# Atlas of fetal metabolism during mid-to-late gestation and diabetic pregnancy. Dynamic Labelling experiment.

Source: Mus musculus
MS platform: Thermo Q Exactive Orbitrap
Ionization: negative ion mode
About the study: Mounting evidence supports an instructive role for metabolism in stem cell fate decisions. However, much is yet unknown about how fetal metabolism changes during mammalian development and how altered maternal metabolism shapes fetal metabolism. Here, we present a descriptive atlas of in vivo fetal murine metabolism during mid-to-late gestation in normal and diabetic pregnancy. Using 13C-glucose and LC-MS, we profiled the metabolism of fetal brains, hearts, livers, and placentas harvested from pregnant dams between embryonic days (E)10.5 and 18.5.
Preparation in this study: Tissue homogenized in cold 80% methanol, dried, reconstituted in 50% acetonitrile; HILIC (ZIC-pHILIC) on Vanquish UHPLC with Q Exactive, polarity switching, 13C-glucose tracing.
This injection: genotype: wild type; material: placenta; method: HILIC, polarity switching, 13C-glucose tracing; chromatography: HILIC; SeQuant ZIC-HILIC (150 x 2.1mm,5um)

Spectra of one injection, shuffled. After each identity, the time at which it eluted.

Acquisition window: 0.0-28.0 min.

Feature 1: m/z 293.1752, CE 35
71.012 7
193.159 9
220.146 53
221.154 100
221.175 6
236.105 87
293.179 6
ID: Composition C17H25O4-; not identified further. (p = 1.00). It comes off at 26.95 min.
Peak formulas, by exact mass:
293.179 precursor
236.105 C13H16O4-•
221.154 C14H21O2-
220.146 C14H20O2-•
193.159 C13H21O-

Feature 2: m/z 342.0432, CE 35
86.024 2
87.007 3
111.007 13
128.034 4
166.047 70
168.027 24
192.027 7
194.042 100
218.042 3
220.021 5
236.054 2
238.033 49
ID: Likely formula C11H15NO10 ([M+Na-2H]-, ion C11H13NNaO10-). Likely class: Carboxylic acids and derivatives. This ion alone may not settle the call. (p = 0.93). It comes off at 12.67 min.
Peak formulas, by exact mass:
238.033 C8H9NNaO6-
192.027 C7H7NNaO4-
111.007 C3H4NaO3-

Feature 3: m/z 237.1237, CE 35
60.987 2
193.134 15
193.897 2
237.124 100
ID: Composition C12H17N2O3-; not identified further. (p = 0.91). It comes off at 22.63 min.
Peak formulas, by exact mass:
237.124 precursor
193.134 C11H17N2O-

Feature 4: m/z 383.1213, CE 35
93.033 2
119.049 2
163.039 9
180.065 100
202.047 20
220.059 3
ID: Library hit: Tyrosine; C9H11NO3; [2M+Na-2H]-; NC(Cc1ccc(O)cc1)C(=O)O. It comes off at 6.03 min.
Peak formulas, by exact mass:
202.047 C9H9NNaO3-
119.049 C6H8NaO-

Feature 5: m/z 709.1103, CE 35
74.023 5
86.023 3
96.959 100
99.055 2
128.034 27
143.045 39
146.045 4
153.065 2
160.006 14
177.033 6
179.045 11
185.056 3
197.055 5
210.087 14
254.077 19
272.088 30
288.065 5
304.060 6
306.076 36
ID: Best formula C38H23FN6O4S2 as [M-H]-; not identified further. It comes off at 10.56 min.
Peak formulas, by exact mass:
96.959 CH2FS2-
